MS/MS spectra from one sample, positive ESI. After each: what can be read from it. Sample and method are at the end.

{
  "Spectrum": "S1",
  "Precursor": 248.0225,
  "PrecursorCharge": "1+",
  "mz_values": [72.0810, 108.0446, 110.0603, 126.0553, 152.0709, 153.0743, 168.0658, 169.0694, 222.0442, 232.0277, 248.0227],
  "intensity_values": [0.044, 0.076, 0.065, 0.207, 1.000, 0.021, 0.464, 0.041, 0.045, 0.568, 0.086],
  "ion": ["", "C6H6NO+", "C6H8NO+", "C6H8NO2+", "C8H10NO2+ (loss of O4S)", "", "C8H10NO3+ (loss of SO3)", "", "", "", "C8H10NO6S+ precursor"]
}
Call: Tentative composition C8H10NO6S+. Retention 0.6 min.
Structure candidates for C8H9NO6S [M+H]+, most likely first: 0.17 (5-acetamido-2-hydroxyphenyl) hydrogen sulfate, CC(=O)Nc1ccc(O)c(OS(=O)(=O)O)c1; 0.08 CC(=O)Nc1ccc(OS(=O)(=O)O)c(O)c1 (in silico); 0.05 4-(acetylamino)-3-hydroxyphenyl hydrogen sulfate, CC(=O)Nc1ccc(OS(=O)(=O)O)cc1O; 0.70 not listed

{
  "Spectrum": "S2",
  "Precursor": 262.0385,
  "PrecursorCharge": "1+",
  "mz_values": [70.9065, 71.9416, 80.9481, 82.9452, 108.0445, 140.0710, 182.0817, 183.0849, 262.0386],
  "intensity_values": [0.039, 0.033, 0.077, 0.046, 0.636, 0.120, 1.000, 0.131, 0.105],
  "ion": ["", "", "", "", "C6H6NO+", "C7H10NO2+", "C9H12NO3+ (loss of SO3)", "", "C9H12NO6S+ precursor"]
}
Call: Likely formula C9H11NO6S ([M+H]+, ion C9H12NO6S+). Class: Organic sulfuric acids and derivatives. Retention 0.8 min.
Structure candidates for C9H11NO6S [M+H]+, most likely first: 0.28 (4-acetamido-2-methoxyphenyl) hydrogen sulfate, COc1cc(NC(C)=O)ccc1OS(=O)(=O)O; 0.15 COc1ccc(NC(C)=O)cc1OS(=O)(=O)O (in silico); 0.57 not listed

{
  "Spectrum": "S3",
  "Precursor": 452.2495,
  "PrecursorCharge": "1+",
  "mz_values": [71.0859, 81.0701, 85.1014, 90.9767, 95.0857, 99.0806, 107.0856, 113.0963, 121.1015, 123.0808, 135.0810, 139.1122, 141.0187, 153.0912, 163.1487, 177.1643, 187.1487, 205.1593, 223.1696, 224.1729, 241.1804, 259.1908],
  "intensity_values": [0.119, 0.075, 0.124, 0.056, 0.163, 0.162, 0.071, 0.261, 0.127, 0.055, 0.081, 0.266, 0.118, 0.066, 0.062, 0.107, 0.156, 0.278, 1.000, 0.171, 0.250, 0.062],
  "ion": ["C5H11+", "C6H9+", "C6H13+", "", "C7H11+", "C6H11O+", "C8H11+", "C7H13O+", "C9H13+", "C8H11O+", "C9H11O+", "C9H15O+", "C6H5O4+", "C9H13O2+", "C12H19+", "C13H21+", "C14H19+", "C14H21O+", "C14H23O2+", "", "C14H25O3+", "C14H27O4+"]
}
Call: Likely formula C20H34O10 ([M+NH4]+, ion C20H38NO10+). Retention 3.4 min.

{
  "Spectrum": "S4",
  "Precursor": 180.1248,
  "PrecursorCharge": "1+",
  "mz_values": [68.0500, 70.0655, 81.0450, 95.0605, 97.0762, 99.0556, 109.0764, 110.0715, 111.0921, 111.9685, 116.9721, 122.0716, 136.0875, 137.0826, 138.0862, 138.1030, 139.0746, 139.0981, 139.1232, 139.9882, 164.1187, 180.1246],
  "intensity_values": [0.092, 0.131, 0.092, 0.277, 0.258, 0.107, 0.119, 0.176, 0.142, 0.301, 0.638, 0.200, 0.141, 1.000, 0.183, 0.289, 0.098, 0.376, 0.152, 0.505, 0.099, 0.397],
  "ion": ["C4H6N+", "C4H8N+", "C4H5N2+ (loss of C4H9N3)", "C5H7N2+ (loss of C3H7N3)", "C5H9N2+ (loss of C3H5N3)", "", "C6H9N2+ (loss of C2H5N3)", "C5H8N3+ (loss of C3H6N2)", "C6H11N2+ (loss of C2H3N3)", "", "", "C6H8N3+ (loss of C2H6N2)", "C7H10N3+ (loss of CH4N2)", "C6H9N4+ (loss of C2H5N)", "", "C7H12N3+ (loss of CH2N2)", "", "C6H11N4+ (loss of C2H3N)", "", "", "", "C8H14N5+ precursor"]
}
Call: Composition C8H14N5+; not identified further. Retention 7.4 min.

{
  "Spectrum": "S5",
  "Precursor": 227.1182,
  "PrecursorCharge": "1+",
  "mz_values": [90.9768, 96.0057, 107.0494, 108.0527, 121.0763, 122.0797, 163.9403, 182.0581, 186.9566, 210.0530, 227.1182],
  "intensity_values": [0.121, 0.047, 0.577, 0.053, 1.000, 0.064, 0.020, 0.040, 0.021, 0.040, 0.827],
  "ion": ["", "", "C7H7O+", "", "C7H9N2+", "", "", "", "", "", "C14H15N2O+ precursor"]
}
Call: Composition C14H15N2O+; not identified further. Retention 1.2 min.

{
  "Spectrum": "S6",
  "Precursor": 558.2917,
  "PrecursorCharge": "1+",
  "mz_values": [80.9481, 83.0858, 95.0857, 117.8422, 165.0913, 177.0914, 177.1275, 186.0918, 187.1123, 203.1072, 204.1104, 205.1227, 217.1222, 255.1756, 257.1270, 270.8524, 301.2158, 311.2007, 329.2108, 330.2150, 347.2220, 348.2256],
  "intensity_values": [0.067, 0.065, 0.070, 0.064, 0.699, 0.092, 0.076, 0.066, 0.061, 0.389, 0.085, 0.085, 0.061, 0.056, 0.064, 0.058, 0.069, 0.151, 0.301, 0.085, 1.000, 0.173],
  "ion": ["", "C6H11+", "C7H11+", "", "C10H13O2+", "C11H13O2+", "C12H17O+", "C12H12NO+", "C13H15O+", "C13H15O2+", "", "C13H17O2+", "C14H17O2+", "C18H23O+", "", "", "C20H29O2+", "", "C21H29O3+", "", "C21H31O4+", ""]
}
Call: Likely formula C27H40O11 ([M+NH4]+, ion C27H44NO11+). Retention 4.1 min.

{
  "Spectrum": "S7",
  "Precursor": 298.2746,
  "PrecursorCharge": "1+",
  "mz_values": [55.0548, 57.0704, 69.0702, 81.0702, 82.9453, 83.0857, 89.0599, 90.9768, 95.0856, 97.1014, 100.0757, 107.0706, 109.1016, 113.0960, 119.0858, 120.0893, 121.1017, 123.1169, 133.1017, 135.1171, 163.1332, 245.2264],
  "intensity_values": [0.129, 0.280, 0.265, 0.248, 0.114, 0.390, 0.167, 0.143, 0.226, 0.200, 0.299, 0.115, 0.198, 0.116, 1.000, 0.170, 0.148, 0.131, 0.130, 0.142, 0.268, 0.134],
  "ion": ["C4H7+", "C4H9+", "C5H9+", "C6H9+", "", "C6H11+", "", "", "C7H11+", "C7H13+", "", "", "C8H13+", "C7H13O+", "C9H11+", "", "C9H13+", "C9H15+", "C10H13+", "C10H15+", "", "C18H29+ (loss of 2 H2O + NH3)"]
}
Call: Composition C18H36NO2+; not identified further. Retention 5.6 min.

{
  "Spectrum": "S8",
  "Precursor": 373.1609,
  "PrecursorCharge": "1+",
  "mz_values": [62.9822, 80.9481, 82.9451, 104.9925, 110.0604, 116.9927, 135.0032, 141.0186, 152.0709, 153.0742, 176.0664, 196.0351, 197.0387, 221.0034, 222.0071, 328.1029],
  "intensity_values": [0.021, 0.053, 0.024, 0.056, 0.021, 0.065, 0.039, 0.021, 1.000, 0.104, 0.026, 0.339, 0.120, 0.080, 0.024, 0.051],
  "ion": ["", "", "", "", "", "C2HN2O4+", "", "", "C8H10NO2+", "", "", "", "", "", "", "C14H18NO8+ (loss of C2H7N)"]
}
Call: Likely formula C16H21NO8 ([M+NH4]+, ion C16H25N2O8+). Retention 0.4 min.
Structure candidates for C16H21NO8 [M+NH4]+, most likely first: 0.15 CCOC(=O)C1OC(Oc2ccc(NC(C)=O)cc2)C(O)C(O)C1O (in silico); 0.07 CC(=O)Nc1ccc(OC2OC(COC(C)=O)C(O)C(O)C2O)cc1; 0.78 not listed

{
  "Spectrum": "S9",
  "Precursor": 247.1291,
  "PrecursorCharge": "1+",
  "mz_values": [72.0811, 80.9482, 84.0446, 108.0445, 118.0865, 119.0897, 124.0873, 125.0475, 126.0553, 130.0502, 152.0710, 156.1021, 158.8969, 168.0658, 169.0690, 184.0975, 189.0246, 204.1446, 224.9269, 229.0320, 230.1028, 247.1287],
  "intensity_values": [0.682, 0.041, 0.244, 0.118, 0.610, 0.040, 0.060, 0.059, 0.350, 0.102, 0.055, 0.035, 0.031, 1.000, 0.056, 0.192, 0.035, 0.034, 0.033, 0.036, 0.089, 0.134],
  "ion": ["C4H10N+", "", "C4H6NO+", "C6H6NO+", "C5H12NO2+", "", "", "", "C6H8NO2+", "C5H8NO3+", "C8H10NO2+ (loss of C2H9NO3)", "", "", "C8H10NO3+ (loss of C2H9NO2)", "", "C9H14NO3+ (loss of CH5NO2)", "", "", "", "", "C10H16NO5+ (loss of NH3)", "C10H19N2O5+ precursor"]
}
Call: Likely formula C10H18N2O5 ([M+H]+, ion C10H19N2O5+). Class: Carboxylic acids and derivatives. Retention 0.5 min.
Structure candidates for C10H18N2O5 [M+H]+, most likely first: 0.38 gamma-glutamylvaline, CC(C)C(NC(=O)CCC(N)C(=O)O)C(=O)O; 0.16 2-amino-5-[[(1S)-1-carboxybutyl]amino]-5-oxopentanoic acid, CCCC(NC(=O)CCC(N)C(=O)O)C(=O)O; 0.46 not listed

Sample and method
Species: Homo sapiens
Instrument: Q Exactive
Sample metadata: material: serum
Data set: U19 T1000 Serum Untargeted Metabolomics
Keywords: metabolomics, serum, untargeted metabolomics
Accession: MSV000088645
